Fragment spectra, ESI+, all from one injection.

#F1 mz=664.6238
264.2689   100 C18H34N+
628.6033   42 C42H78NO2+ loss of 2 H2O
646.6138   23 C42H80NO3+ loss of H2O
252.2687   17 C17H34N+
616.6032   17 C41H78NO2+ loss of CH4O2
282.2793   14 C18H36NO+
247.2422   4 C18H31+
Assignment: C42H82NO4+; most likely C42H81NO4 as [M+H]+. No structure assigned. (p = 0.97). Eluted at 19.6 min.

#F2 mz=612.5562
313.2740   100 C19H37O3+
339.2896   95 C21H39O3+
577.5196   70 C37H69O4+ loss of H2O + NH3
357.0675   7
594.5818   5
355.0710   4
Assignment: [M+NH4]+ of DG 16:0_18:1, C37H70O5 (rule-based lipid annotation). Eluted at 19.6 min.

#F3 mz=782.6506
604.5947   100 C44H76+•
264.2686   54 C18H34N+
265.2722   54
622.6057   29 C44H78O+•
603.5906   28
394.3398   16
266.2758   16
592.5938   14 C43H76+•
606.6094   14 C44H78+•
602.5872   13 C40H76NO2+ loss of C6H12O6
395.3427   11
621.6014   9
393.3364   7 C25H45O3+
357.3557   7
252.2684   6 C17H34N+
184.0734   5
356.3522   5 C22H46NO2+
591.5903   5
253.2717   5
605.6064   5
643.5947   4
358.3590   4
Assignment: Fragments are those of a hexosylceramide. Mass fits HexCer 18:1;O2/22:1, C46H87NO8, as [M+H]+. Eluted at 19.7 min.

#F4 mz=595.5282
313.2738   100 C19H37O3+
339.2896   95 C21H39O3+
577.5192   57 C37H69O4+ loss of H2O
239.2370   17 C16H31O+
265.2527   16 C18H33O+
595.5287   8 C37H71O5+ precursor
95.0861   6 C7H11+
109.1016   5 C8H13+
247.2422   5 C18H31+
97.1018   4 C7H13+
Assignment: Ion formula probably C37H71O5+. Eluted at 19.7 min.

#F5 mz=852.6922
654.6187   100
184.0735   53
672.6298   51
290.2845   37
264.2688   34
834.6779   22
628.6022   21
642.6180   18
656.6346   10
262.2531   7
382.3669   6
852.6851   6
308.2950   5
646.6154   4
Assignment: Unassigned. Eluted at 19.7 min.

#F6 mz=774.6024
635.5891   100
184.0735   52
634.5856   13
185.0771   10
633.5831   8 C41H77O4+ loss of C2H8NO4P
385.2742   5 C25H37O3+
Assignment: The ion is C43H85NO8P+. Class: Glycerophospholipids. (p = 0.97). Eluted at 19.7 min.

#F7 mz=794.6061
389.3052   100 C25H41O3+
406.3083   26 C21H45NO4P+
184.0736   13
653.5876   5 C44H77O3+ loss of C2H8NO4P
185.0772   4
321.3159   4 C22H41O+
Assignment: The ion is C46H85NO7P+. Class: Glycerophospholipids. (p = 0.99). Eluted at 19.7 min.

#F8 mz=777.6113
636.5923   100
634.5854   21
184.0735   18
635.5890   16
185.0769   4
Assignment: No confident match or formula. Eluted at 19.7 min.

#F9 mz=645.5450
287.2371   100 C20H31O+
341.3053   77 C21H41O3+
269.2265   36 C20H29+
203.1796   23 C15H23+
645.5452   22 C41H73O5+ precursor
361.2737   21 C23H37O3+
189.1639   11 C14H21+
259.2422   10 C19H31+
245.2264   6 C18H29+
175.1482   5 C13H19+
627.5349   4 C41H71O4+ loss of H2O
Assignment: C41H73O5+; most likely C41H72O5 as [M+H]+. No structure assigned. Class: Glycerolipids. (p = 0.99). Eluted at 19.8 min.

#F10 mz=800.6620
602.5878   100 C40H76NO2+ loss of C6H14O7
264.2688   71 C18H34N+
620.5982   58 C40H78NO3+ loss of C6H12O6
659.5980   41 C43H79O4+ loss of C3H11NO5
590.5875   21 C39H76NO2+
782.6513   19 C46H88NO8+ loss of H2O
604.6027   11 C40H78NO2+ loss of C6H12O7
356.3523   11 C22H46NO2+
252.2688   8 C17H34N+
282.2791   6 C18H36NO+
184.0735   6
247.2424   4 C18H31+
Assignment: C46H90NO9+; most likely C46H89NO9 as [M+H]+. No structure assigned. Class: Fatty Acyls. (p = 0.95). Eluted at 19.8 min.

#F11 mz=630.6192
264.2686   100 C18H34N+
630.6182   26 C42H80NO2+ precursor
282.2790   15 C18H36NO+
252.2685   8 C17H34N+
612.6076   6 C42H78NO+ loss of H2O
Assignment: The ion is C42H80NO2+. Class: Sphingolipids. (p = 1.00). Eluted at 19.8 min.

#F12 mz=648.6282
264.2689   100 C18H34N+
630.6183   29 C42H80NO2+ loss of H2O
282.2796   13 C18H36NO+
612.6087   8 C42H78NO+ loss of 2 H2O
252.2687   6 C17H34N+
Assignment: Level 3: Cer 18:1;O2/24:1 | C42H81NO3 | [M+H]+. Eluted at 19.8 min.

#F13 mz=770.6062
381.3366   100 C24H45O3+
390.2770   27 C20H41NO4P+
367.3210   23 C23H43O3+
629.5920   8
184.0735   6
404.2924   6 C21H43NO4P+
353.3044   4 C22H41O3+
Assignment: The ion is C44H85NO7P+. Class: Glycerophospholipids. (p = 0.99). Eluted at 19.8 min.

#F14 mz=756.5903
365.3054   100 C23H41O3+
367.3210   88 C23H43O3+
392.2927   29 C20H43NO4P+
390.2769   25 C20H41NO4P+
615.5715   11 C41H75O3+ loss of C2H8NO4P
369.3370   11 C23H45O3+
339.2901   6 C21H39O3+
95.0861   5 C7H11+
307.2999   5 C21H39O+
81.0707   4 C6H9+
Assignment: C43H83NO7P+; most likely C43H82NO7P as [M+H]+. No structure assigned. Class: Glycerophospholipids. (p = 0.99). Eluted at 19.8 min.

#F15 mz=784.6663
264.2689   100 C18H34N+
604.6029   51 C40H78NO2+ loss of C6H12O6
766.6563   29 C46H88NO7+ loss of H2O
586.5925   25 C40H76NO+ loss of C6H14O7
282.2792   7 C18H36NO+
252.2688   4 C17H34N+
588.6085   4 C40H78NO+ loss of C6H12O7
574.5927   4 C39H76NO+
Assignment: HexCer 18:1;O2/22:0, C46H89NO8, [M+H]+; hexosylceramide by its class-specific fragments. Eluted at 19.8 min.

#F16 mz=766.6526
264.2689   100 C18H34N+
766.6566   36 C46H88NO7+ precursor
586.5925   25 C40H76NO+ loss of C6H12O6
604.6030   13 C40H78NO2+ loss of C6H10O5
588.6077   5 C40H78NO+ loss of C6H10O6
282.2794   4 C18H36NO+
Assignment: The ion is C46H88NO7+. (p = 1.00) Co-elutes with F15, which gives this ion as a fragment: possibly formed in the source. Eluted at 19.8 min.

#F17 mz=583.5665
341.3055   100 C21H41O3+
70.9550   38
565.5558   36 C37H73O3+ loss of H2O
57.0707   20 C4H9+
71.0864   18 C5H11+
75.0450   12 C3H7O2+
85.1021   12 C6H13+
57.0345   11 C3H5O+
313.2750   10 C19H37O3+
369.3362   5 C23H45O3+
Assignment: The ion is C37H75O4+. Class: Glycerolipids. (p = 1.00). Eluted at 19.9 min.

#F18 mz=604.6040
264.2689   100 C18H34N+
604.6074   26 C40H78NO2+ precursor
282.2795   14 C18H36NO+
586.5942   7 C40H76NO+ loss of H2O
252.2684   6 C17H34N+
Assignment: The ion is C40H78NO2+. Class: Sphingolipids. (p = 1.00) May be an in-source fragment of F15. Eluted at 19.9 min.

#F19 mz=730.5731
339.2897   100 C21H39O3+
367.3209   36 C23H43O3+
392.2927   24 C20H43NO4P+
364.2615   10 C18H39NO4P+
589.5555   8 C39H73O3+ loss of C2H8NO4P
307.3000   5 C21H39O+
Assignment: C41H81NO7P+; most likely C41H80NO7P as [M+H]+. No structure assigned. Class: Glycerophospholipids. (p = 0.94). Eluted at 19.9 min.

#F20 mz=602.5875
264.2689   100 C18H34N+
602.5866   23 C40H76NO2+ precursor
282.2794   13 C18H36NO+
584.5753   7 C40H74NO+ loss of H2O
252.2689   7 C17H34N+
Assignment: The ion is C40H76NO2+. Class: Sphingolipids. (p = 1.00). Eluted at 19.9 min.

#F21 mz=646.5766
363.2894   100 C23H39O3+
70.9425   37
262.2524   18 C18H32N+
264.2691   10 C18H34N+
266.2861   10
70.9385   8
628.5992   6
Assignment: Ion formula probably C41H76NO4+. Eluted at 19.9 min.

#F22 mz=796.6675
616.6033   100 C41H78NO2+ loss of C6H12O6
264.2688   94 C18H34N+
634.6137   28 C41H80NO3+ loss of C6H10O5
796.6672   18 C47H90NO8+ precursor
604.6030   17 C40H78NO2+ loss of C7H12O6
618.6188   16 C41H80NO2+ loss of C6H10O6
407.3520   12 C26H47O3+
370.3680   12 C23H48NO2+
252.2687   9 C17H34N+
282.2793   6 C18H36NO+
247.2422   5 C18H31+
Assignment: Fragments are those of a hexosylceramide. Mass fits HexCer 18:1;O2/23:1, C47H89NO8, as [M+H]+. Eluted at 20.0 min.

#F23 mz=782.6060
391.3210   100 C25H43O3+
184.0736   36
392.2927   25 C20H43NO4P+
363.2895   11 C23H39O3+
641.5873   8 C43H77O3+ loss of C2H8NO4P
307.3000   4 C21H39O+
Assignment: The ion is C45H85NO7P+. Class: Glycerophospholipids. (p = 0.99). Eluted at 20.0 min.

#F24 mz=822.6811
642.6189   100 C43H80NO2+ loss of C6H12O6
264.2689   96 C18H34N+
660.6293   25 C43H82NO3+ loss of C6H10O5
630.6187   17 C42H80NO2+ loss of C7H12O6
822.6822   16 C49H92NO8+ precursor
644.6344   16 C43H82NO2+ loss of C6H10O6
252.2687   9 C17H34N+
282.2792   9 C18H36NO+
396.3838   7 C25H50NO2+
247.2421   6 C18H31+
278.2844   5 C19H36N+
Assignment: Fragments are those of a hexosylceramide. Mass fits HexCer 18:1;O2/25:2, C49H91NO8, as [M+H]+. Eluted at 20.0 min.

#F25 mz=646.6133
262.2532   100 C18H32N+
363.2898   70 C23H39O3+
628.6036   45 C42H78NO2+ loss of H2O
264.2689   31 C18H34N+
280.2629   13 C18H34NO+
610.5900   9 C42H76NO+ loss of 2 H2O
250.2536   6 C17H32N+
Assignment: Lipid: Cer 42:3;O2 (C42H79NO3, [M+H]+). Eluted at 20.0 min.

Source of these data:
Source: Mus musculus
Acquired on: Q Exactive
Preparation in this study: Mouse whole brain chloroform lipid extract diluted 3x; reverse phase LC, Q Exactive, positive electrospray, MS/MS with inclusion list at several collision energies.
Genotype: wild type
Extract: chloroform lipid extract, 3x diluted
Material: whole brain
Dataset: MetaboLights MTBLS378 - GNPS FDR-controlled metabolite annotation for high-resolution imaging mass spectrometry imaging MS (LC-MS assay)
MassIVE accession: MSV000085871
